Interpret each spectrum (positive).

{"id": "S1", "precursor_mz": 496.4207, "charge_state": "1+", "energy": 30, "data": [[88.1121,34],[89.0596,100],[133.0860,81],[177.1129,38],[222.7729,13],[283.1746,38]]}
The ion is C26H58NO7+. Confidence 0.92. Retention time: 20.6 min.
Assigned peaks: 283.1746 C12H27O7+

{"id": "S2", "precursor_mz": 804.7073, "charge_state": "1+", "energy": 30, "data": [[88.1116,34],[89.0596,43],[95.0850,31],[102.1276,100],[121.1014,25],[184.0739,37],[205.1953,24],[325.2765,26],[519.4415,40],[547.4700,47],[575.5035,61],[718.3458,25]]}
The ion is best explained as C50H94NO6+. Retention time: 20.6 min.
Assigned peaks: 88.1116 C5H14N+; 95.0850 C7H11+; 102.1276 C6H16N+; 121.1014 C9H13+; 205.1953 C15H25+; 325.2765 C23H35N+•; 519.4415 C33H59O4+; 547.4700 C35H63O4+; 575.5035 C37H67O4+

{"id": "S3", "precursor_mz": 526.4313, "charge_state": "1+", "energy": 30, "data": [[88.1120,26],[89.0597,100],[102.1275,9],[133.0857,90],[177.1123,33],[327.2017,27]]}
The ion is C27H60NO8+. Class: Organooxygen compounds. Confidence 0.99. Retention time: 20.5 min.
Assigned peaks: 327.2017 C14H31O8+

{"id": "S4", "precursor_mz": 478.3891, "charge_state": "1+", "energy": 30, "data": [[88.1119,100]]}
The ion is C29H52NO4+. Confidence 0.97. Retention time: 20.6 min.
Assigned peaks: 88.1119 C5H14N+

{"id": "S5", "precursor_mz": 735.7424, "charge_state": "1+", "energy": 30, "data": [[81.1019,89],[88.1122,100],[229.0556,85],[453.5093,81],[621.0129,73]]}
No annotation. Retention time: 20.5 min.

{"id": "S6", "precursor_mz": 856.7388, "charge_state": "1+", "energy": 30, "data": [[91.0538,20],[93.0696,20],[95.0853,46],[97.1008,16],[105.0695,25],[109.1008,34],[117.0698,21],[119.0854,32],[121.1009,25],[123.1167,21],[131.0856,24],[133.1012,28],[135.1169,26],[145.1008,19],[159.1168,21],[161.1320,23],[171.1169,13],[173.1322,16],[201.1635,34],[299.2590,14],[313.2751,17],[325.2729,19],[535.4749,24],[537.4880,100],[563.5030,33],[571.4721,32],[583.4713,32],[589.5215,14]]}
The ion is C54H98NO6+. Class: Glycerolipids. Confidence 0.99. Retention time: 20.6 min.
Assigned peaks: 91.0538 C7H7+; 93.0696 C7H9+; 95.0853 C7H11+; 97.1008 C7H13+; 105.0695 C8H9+; 109.1008 C8H13+; 117.0698 C9H9+; 119.0854 C9H11+; 121.1009 C9H13+; 123.1167 C9H15+; 131.0856 C10H11+; 133.1012 C10H13+; 135.1169 C10H15+; 145.1008 C11H13+; 159.1168 C12H15+; 161.1320 C12H17+; 171.1169 C13H15+; 173.1322 C13H17+; 201.1635 C15H21+; 313.2751 C22H35N+•; 325.2729 C20H37O3+; 535.4749 C37H61NO+•; 537.4880 C34H65O4+; 563.5030 C36H67O4+; 571.4721 C37H63O4+; 583.4713 C38H63O4+

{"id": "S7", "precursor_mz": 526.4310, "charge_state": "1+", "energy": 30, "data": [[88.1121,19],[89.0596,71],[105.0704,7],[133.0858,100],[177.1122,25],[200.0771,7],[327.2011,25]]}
C27H60NO8+; most likely C27H56O8 as [M+NH4]+. No structure assigned. Class: Organooxygen compounds. Confidence 0.97. Retention time: 20.6 min.
Structure candidates for C27H56O8 [M+NH4]+, most likely first: CCCCCCCCCCCCCOCCOCCOCCOCCOCCOCCOCCO: 19%; CCCCCCCCCCCC(C)OCCOCCOCCOCCOCCOCCOCCO (in silico): 10%; not listed: 71%
Assigned peaks: 105.0704 C8H9+; 200.0771 C5H14NO7+; 327.2011 C14H31O8+

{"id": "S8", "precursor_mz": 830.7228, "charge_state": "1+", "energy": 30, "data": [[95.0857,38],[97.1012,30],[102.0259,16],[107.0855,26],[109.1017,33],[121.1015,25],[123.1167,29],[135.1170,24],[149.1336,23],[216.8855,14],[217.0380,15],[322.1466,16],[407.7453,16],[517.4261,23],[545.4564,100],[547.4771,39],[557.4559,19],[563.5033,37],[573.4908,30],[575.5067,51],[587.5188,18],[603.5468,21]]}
Level 3: TG 49:4 | C52H92O6 | [M+NH4]+. Only the total of carbons and double bonds is known. Retention time: 20.6 min.
Assigned peaks: 95.0857 C7H11+; 97.1012 C7H13+; 107.0855 C8H11+; 109.1017 C8H13+; 121.1015 C9H13+; 123.1167 C9H15+; 135.1170 C10H15+; 545.4564 C35H61O4+; 557.4559 C36H61O4+; 563.5033 C36H67O4+

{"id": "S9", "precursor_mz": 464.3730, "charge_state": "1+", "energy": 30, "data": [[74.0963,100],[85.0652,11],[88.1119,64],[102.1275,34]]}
The ion is C28H50NO4+. Confidence 0.98. Retention time: 20.5 min.
Assigned peaks: 74.0963 C4H12N+; 85.0652 C5H9O+; 88.1119 C5H14N+; 102.1275 C6H16N+

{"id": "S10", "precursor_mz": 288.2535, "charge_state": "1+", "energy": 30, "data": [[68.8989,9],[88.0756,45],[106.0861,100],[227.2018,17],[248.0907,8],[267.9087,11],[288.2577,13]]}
[M+H]+ of C16H33NO3: Lauryl diethanolamide, CCCCCCCCCCCC(=O)N(CCO)CCO, or an isomer much like it. Class: Fatty Acyls. Confidence 0.98. Retention time: 20.6 min.
Structure candidates for C16H33NO3 [M+H]+, most likely first: Lauryl diethanolamide, CCCCCCCCCCCC(=O)N(CCO)CCO: 16%; not listed: 84%
Assigned peaks: 88.0756 C4H10NO+; 106.0861 C4H12NO2+

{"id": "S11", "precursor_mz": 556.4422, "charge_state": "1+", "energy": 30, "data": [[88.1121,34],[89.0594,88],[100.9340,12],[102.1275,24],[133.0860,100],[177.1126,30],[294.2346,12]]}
The ion is C28H62NO9+. Confidence 1.00. Retention time: 20.5 min.
Assigned peaks: 89.0594 C4H9O2+; 133.0860 C6H13O3+; 177.1126 C8H17O4+; 294.2346 C22H30+•

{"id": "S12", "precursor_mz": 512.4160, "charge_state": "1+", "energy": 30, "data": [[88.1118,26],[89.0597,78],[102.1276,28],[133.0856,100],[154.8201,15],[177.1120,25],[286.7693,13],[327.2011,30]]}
The ion is C26H58NO8+. Class: Organooxygen compounds. Confidence 0.99. Retention time: 20.6 min.
Assigned peaks: 89.0597 C4H9O2+; 133.0856 C6H13O3+; 177.1120 C8H17O4+; 327.2011 C14H31O8+

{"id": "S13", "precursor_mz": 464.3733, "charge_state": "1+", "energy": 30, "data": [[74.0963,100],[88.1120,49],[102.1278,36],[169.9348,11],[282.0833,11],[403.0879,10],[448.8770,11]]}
The ion is C28H50NO4+. Confidence 0.98. Retention time: 20.6 min.
Assigned peaks: 74.0963 C4H12N+; 88.1120 C5H14N+; 102.1278 C6H16N+

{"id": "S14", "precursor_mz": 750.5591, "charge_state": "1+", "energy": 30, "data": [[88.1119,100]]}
No annotation. Retention time: 20.5 min.

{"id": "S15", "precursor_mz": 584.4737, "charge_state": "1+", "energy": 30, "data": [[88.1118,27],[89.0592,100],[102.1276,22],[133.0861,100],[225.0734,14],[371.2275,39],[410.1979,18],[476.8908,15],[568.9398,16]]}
The ion is C30H66NO9+. Class: Organooxygen compounds. Confidence 0.97. Retention time: 20.6 min.
Assigned peaks: 89.0592 C4H9O2+; 133.0861 C6H13O3+; 371.2275 C16H35O9+

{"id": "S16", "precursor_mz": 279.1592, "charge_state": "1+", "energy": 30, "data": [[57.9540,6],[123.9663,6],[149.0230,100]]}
The ion is C16H23O4+. Class: Benzene and substituted derivatives. Confidence 0.92. Retention time: 20.6 min.
Structure candidates for C16H22O4 [M+H]+, most likely first: Dibutyl phthalate, CCCCOC(=O)c1ccccc1C(=O)OCCCC: 26%; Diisobutyl phthalate, CC(C)COC(=O)c1ccccc1C(=O)OCC(C)C: 5%; Octyl hydrogen phthalate, CCCCCCCCOC(=O)c1ccccc1C(=O)O: 4%; not listed: 65%
Assigned peaks: 149.0230 C8H5O3+

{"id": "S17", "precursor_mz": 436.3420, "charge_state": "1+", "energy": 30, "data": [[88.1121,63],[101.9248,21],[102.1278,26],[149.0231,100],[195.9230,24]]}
The ion is C26H46NO4+. Confidence 0.95. Retention time: 20.6 min.
Assigned peaks: 149.0231 C8H5O3+

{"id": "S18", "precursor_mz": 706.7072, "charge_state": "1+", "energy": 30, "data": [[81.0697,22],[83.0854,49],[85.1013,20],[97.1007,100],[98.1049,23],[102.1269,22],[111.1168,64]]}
The ion is C46H92NO3+. Confidence 0.99. Retention time: 20.6 min.
Assigned peaks: 81.0697 C6H9+; 83.0854 C6H11+; 85.1013 C6H13+; 97.1007 C7H13+; 111.1168 C8H15+

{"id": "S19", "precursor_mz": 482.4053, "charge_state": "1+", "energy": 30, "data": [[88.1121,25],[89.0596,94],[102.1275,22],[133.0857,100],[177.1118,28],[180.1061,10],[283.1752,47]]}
The ion is C25H56NO7+. Confidence 0.98. Retention time: 20.6 min.
Assigned peaks: 283.1752 C12H27O7+

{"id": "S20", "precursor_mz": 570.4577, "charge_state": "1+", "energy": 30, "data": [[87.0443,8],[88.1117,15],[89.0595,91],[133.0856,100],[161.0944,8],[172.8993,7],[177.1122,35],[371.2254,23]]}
C29H64NO9+; most likely C29H60O9 as [M+NH4]+. No structure assigned. Class: Organooxygen compounds. Confidence 0.94. Retention time: 20.6 min.
Structure candidates for C29H60O9 [M+NH4]+, most likely first: CCCCCCCCCCCC(C)OCCOCCOCCOCCOCCOCCOCCOCCO: 26%; CCCCCCCCCCCCCOCCOCCOCCOCCOCCOCCOCCOCCO: 14%; CCCCCCCCCCC(CC)OCCOCCOCCOCCOCCOCCOCCOCCO (in silico): 4%; CCCCCCC(CCCCCC)OCCOCCOCCOCCOCCOCCOCCOCCO (in silico): 3%; not listed: 53%
Assigned peaks: 87.0443 C4H7O2+; 89.0595 C4H9O2+; 133.0856 C6H13O3+; 177.1122 C8H17O4+

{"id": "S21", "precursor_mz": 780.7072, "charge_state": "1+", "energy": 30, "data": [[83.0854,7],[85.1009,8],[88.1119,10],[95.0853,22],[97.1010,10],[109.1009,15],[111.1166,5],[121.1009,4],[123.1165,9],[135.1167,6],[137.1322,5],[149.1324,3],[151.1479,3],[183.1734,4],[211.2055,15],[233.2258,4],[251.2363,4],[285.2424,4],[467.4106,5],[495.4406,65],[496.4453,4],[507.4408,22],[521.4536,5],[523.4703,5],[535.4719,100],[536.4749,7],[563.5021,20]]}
The ion is C48H94NO6+. Confidence 1.00. Retention time: 20.6 min.
Assigned peaks: 83.0854 C6H11+; 85.1009 C6H13+; 95.0853 C7H11+; 97.1010 C7H13+; 109.1009 C8H13+; 111.1166 C8H15+; 121.1009 C9H13+; 123.1165 C9H15+; 135.1167 C10H15+; 137.1322 C10H17+; 183.1734 C12H23O+; 211.2055 C14H27O+; 495.4406 C31H59O4+; 507.4408 C32H59O4+; 523.4703 C33H63O4+; 535.4719 C34H63O4+; 563.5021 C36H67O4+

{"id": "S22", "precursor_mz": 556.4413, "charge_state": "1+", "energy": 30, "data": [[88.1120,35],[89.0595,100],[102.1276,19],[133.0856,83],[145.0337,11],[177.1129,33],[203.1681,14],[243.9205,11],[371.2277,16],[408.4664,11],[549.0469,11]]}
The ion is C28H62NO9+. Class: Organooxygen compounds. Confidence 1.00. Retention time: 20.6 min.
Assigned peaks: 89.0595 C4H9O2+; 133.0856 C6H13O3+; 371.2277 C16H35O9+

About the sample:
Instrument: Thermo Orbitrap ID-X Tribrid
Study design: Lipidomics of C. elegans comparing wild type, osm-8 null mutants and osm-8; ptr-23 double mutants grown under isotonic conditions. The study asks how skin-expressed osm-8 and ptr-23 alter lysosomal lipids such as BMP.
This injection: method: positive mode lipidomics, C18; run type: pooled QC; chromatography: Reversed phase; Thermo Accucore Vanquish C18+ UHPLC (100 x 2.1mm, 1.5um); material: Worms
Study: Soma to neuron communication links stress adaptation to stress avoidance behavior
